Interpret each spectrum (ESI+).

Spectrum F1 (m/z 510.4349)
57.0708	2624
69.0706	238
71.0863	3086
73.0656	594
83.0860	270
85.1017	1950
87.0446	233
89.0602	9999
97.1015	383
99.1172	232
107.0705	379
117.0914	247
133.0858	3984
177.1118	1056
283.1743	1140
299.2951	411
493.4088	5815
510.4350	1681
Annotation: C27H60NO7+; most likely C27H56O7 as [M+NH4]+. No structure assigned. Eluted at 45.6 min.
Structure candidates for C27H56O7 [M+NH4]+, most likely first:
  CCCCCCCCCCCCCCCOCCOCCOCCOCCOCCOCCO 0.57
  none of these 0.43
Annotated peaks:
  57.0708: C4H9+
  71.0863: C5H11+
  73.0656: C4H9O+
  85.1017: C6H13+
  510.4350: C27H60NO7+ precursor

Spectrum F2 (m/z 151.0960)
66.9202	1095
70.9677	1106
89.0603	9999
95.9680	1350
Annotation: C6H15O4+; most likely C6H14O4 as [M+H]+. No structure assigned. Eluted at 45.8 min.
Structure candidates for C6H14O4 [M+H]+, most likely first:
  Triethylene glycol, OCCOCCOCCO 0.39
  none of these 0.61
Annotated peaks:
  89.0603: C4H9O2+

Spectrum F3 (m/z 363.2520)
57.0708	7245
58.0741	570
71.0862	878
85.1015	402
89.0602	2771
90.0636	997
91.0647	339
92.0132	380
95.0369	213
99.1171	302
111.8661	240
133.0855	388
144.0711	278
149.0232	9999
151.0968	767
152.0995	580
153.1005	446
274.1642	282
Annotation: C22H35O4+; most likely C22H34O4 as [M+H]+. No structure assigned. Eluted at 45.9 min.
Structure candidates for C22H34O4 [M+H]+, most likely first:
  Diisoheptyl phthalate, CC(C)CCCCOC(=O)c1ccccc1C(=O)OCCCCC(C)C 0.25
  Diheptyl phthalate, CCCCCCCOC(=O)c1ccccc1C(=O)OCCCCCCC 0.10
  bis(2-ethylpentyl) benzene-1,2-dicarboxylate, CCCC(CC)COC(=O)c1ccccc1C(=O)OCC(CC)CCC 0.03
  bis(2,4-dimethylpentan-3-yl) benzene-1,2-dicarboxylate, CC(C)C(OC(=O)c1ccccc1C(=O)OC(C(C)C)C(C)C)C(C)C 0.03
  bis(3-ethylpentan-3-yl) benzene-1,2-dicarboxylate, CCC(CC)(CC)OC(=O)c1ccccc1C(=O)OC(CC)(CC)CC 0.03
  none of these 0.56
Annotated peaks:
  57.0708: C4H9+
  71.0862: C5H11+
  85.1015: C6H13+
  149.0232: C8H5O3+
  151.0968: C6H15O4+

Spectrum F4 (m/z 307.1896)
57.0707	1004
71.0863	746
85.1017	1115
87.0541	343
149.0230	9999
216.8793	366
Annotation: C18H27O4+; most likely C18H26O4 as [M+H]+. No structure assigned. Likely class: Benzene and substituted derivatives. Eluted at 46.0 min.
Annotated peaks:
  57.0707: C4H9+
  71.0863: C5H11+
  85.1017: C6H13+
  149.0230: C8H5O3+

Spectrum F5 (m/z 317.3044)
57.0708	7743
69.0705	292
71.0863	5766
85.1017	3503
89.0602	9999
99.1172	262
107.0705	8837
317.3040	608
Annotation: C19H41O3+; most likely C19H40O3 as [M+H]+. No structure assigned. Eluted at 46.0 min.
Structure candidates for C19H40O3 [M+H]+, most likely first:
  2-(2-pentadecoxyethoxy)ethanol, CCCCCCCCCCCCCCCOCCOCCO 0.25
  CC(C)CCCCCCCCCCCCOCCOCCO (in silico) 0.04
  2-[2-(3,7,11-trimethyldodecoxy)ethoxy]ethanol, CC(C)CCCC(C)CCCC(C)CCOCCOCCO 0.03
  none of these 0.68
Annotated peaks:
  57.0708: C4H9+
  71.0863: C5H11+
  85.1017: C6H13+
  107.0705: C4H11O3+
  317.3040: C19H41O3+ precursor

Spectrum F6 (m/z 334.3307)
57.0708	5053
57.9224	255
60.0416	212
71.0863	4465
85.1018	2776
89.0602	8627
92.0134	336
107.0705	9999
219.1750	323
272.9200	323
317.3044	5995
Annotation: C19H44NO3+; most likely C19H40O3 as [M+NH4]+. No structure assigned. Likely class: Organooxygen compounds. Eluted at 46.1 min.
Structure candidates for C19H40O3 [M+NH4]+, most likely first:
  2-(2-pentadecoxyethoxy)ethanol, CCCCCCCCCCCCCCCOCCOCCO 0.38
  CC(C)CCCCCCCCCCCCOCCOCCO (in silico) 0.06
  2-[2-(3,7,11-trimethyldodecoxy)ethoxy]ethanol, CC(C)CCCC(C)CCCC(C)CCOCCOCCO 0.04
  none of these 0.52
Annotated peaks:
  57.0708: C4H9+
  71.0863: C5H11+
  85.1018: C6H13+
  107.0705: C4H11O3+

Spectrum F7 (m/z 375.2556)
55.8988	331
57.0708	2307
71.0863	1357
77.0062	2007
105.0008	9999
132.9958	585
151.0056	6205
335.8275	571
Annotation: C20H39O4S+; most likely C20H38O4S as [M+H]+. No structure assigned. Eluted at 46.2 min.
Annotated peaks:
  57.0708: C4H9+
  71.0863: C5H11+
  77.0062: C2H5OS+
  105.0008: C3H5O2S+
  132.9958: C4H5O3S+
  151.0056: C4H7O4S+

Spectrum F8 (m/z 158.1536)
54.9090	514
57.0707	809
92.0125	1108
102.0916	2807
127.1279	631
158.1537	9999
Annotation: C9H20NO+; most likely C9H19NO as [M+H]+. No structure assigned. Eluted at 46.3 min.
Structure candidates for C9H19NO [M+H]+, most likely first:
  N,N-dibutylformamide, CCCCN(C=O)CCCC 0.35
  N-tert-butyl-2,2-dimethylpropanamide, CC(C)(C)NC(=O)C(C)(C)C 0.07
  none of these 0.58
Annotated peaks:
  57.0707: C4H9+
  102.0916: C5H12NO+
  158.1537: C9H20NO+ precursor

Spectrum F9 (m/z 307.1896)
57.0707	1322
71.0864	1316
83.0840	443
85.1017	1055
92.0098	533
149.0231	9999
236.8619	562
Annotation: C18H27O4+; most likely C18H26O4 as [M+H]+. No structure assigned. Likely class: Benzene and substituted derivatives. Eluted at 46.4 min.
Annotated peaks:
  57.0707: C4H9+
  71.0864: C5H11+
  85.1017: C6H13+
  149.0231: C8H5O3+

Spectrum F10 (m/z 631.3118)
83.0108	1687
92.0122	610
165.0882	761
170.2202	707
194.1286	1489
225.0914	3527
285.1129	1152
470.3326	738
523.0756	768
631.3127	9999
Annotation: Unknown. Eluted at 46.8 min.

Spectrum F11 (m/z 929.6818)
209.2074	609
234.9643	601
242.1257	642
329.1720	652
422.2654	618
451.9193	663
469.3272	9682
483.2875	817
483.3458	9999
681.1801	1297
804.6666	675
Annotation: Not annotated. Eluted at 47.1 min.

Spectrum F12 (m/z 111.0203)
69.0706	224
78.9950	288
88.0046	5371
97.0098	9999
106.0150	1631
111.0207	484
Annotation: Not annotated. Eluted at 47.1 min.

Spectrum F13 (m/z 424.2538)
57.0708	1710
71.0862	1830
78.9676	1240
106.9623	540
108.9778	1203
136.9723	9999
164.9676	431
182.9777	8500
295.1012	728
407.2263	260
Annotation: C20H42NO4S2+; most likely C20H38O4S2 as [M+NH4]+. No structure assigned. Eluted at 47.2 min.
Structure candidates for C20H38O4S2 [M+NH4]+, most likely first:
  CCCCC(CC)COC(=O)CSSCC(=O)OCC(CC)CCCC 0.21
  CC(C)CCCCCOC(=O)CSSCC(=O)OCCCCCC(C)C 0.07
  octyl 2-[(2-octoxy-2-oxoethyl)disulfanyl]acetate, CCCCCCCCOC(=O)CSSCC(=O)OCCCCCCCC 0.04
  CCCCCC(CC)OC(=O)CSSCC(=O)OC(CC)CCCCC 0.04
  none of these 0.64
Annotated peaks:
  57.0708: C4H9+
  71.0862: C5H11+
  78.9676: CH3S2+
  106.9623: C2H3OS2+
  108.9778: C2H5OS2+
  136.9723: C3H5O2S2+
  164.9676: C4H5O3S2+
  182.9777: C4H7O4S2+

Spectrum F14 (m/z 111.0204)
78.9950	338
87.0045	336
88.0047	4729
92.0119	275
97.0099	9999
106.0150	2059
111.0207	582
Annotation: No annotation. Eluted at 47.7 min.

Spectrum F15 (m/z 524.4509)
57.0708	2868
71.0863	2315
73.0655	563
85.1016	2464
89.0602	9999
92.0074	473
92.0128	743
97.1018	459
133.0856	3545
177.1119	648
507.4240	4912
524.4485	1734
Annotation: C28H62NO7+; most likely C28H58O7 as [M+NH4]+. No structure assigned. Likely class: Organooxygen compounds. Eluted at 47.7 min.
Structure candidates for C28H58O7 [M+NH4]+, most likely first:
  CCCCCCCCCCCCCCCCOCCOCCOCCOCCOCCOCCO 0.30
  none of these 0.70
Annotated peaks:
  57.0708: C4H9+
  71.0863: C5H11+
  73.0655: C4H9O+
  85.1016: C6H13+
  97.1018: C7H13+
  524.4485: C28H62NO7+ precursor

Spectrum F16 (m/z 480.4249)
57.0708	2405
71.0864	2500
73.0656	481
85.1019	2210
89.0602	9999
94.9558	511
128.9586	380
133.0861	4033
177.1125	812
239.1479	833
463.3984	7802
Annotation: C26H58NO6+; most likely C26H54O6 as [M+NH4]+. No structure assigned. Likely class: Organooxygen compounds. Eluted at 47.8 min.
Structure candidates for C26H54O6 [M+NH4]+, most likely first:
  2-[2-[2-[2-(2-hexadecoxyethoxy)ethoxy]ethoxy]ethoxy]ethanol, CCCCCCCCCCCCCCCCOCCOCCOCCOCCOCCO 0.48
  none of these 0.52
Annotated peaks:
  57.0708: C4H9+
  71.0864: C5H11+
  73.0656: C4H9O+
  85.1019: C6H13+

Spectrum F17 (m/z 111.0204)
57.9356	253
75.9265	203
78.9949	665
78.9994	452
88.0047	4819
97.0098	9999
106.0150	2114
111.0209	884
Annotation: Not annotated. Eluted at 48.1 min.

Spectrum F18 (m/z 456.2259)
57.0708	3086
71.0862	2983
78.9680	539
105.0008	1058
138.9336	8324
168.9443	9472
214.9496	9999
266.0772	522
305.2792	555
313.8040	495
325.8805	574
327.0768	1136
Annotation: No confident match or formula. Eluted at 48.3 min.

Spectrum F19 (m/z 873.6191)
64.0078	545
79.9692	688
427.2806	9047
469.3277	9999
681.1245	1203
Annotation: Unknown. Eluted at 48.6 min.

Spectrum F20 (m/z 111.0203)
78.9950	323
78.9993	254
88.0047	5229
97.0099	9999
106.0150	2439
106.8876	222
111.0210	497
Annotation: No annotation. Eluted at 49.8 min.

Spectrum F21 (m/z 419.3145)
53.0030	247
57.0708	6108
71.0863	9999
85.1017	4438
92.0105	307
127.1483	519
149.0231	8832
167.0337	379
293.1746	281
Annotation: Diisononyl phthalate, C26H42O4, [M+H]+, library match (level 2). SMILES CC(C)CCCCCCOC(=O)c1ccccc1C(=O)OCCCCCCC(C)C The spectrum does not separate it from Maxacalcitol (C=C1C(=CC=C2CCCC3(C)C2CCC3C(C)OCCC(C)(C)O)CC(O)CC1O). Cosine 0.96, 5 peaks. Eluted at 50.0 min.
Annotated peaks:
  57.0708: C4H9+
  71.0863: C5H11+
  85.1017: C6H13+
  149.0231: C8H5O3+
  293.1746: C17H25O4+

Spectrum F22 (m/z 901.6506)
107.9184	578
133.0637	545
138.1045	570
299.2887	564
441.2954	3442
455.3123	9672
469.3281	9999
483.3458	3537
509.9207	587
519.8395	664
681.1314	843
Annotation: Not annotated. Eluted at 50.0 min.

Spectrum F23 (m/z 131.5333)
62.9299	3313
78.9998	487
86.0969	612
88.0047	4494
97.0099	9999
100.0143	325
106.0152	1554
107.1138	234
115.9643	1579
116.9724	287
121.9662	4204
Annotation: Unassigned. Eluted at 50.0 min.

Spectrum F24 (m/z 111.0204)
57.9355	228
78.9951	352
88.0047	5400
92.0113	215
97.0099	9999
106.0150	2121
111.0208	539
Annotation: Not annotated. Eluted at 50.2 min.

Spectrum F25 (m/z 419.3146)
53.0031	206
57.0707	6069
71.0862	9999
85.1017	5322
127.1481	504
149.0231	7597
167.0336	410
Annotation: Not annotated. Eluted at 50.5 min.

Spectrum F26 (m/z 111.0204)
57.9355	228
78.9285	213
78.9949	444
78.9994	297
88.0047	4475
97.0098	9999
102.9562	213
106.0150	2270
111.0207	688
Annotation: Not annotated. Eluted at 50.6 min.

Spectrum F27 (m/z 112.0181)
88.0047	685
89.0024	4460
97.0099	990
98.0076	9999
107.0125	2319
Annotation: Not annotated. Eluted at 52.0 min.

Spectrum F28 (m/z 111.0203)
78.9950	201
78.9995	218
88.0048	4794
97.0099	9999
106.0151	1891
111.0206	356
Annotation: Unknown. Eluted at 52.3 min.

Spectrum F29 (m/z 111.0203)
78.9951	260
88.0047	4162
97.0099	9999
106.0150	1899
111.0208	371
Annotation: No confident match or formula. Eluted at 52.7 min.

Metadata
Mass spectrometer: Q Exactive
Run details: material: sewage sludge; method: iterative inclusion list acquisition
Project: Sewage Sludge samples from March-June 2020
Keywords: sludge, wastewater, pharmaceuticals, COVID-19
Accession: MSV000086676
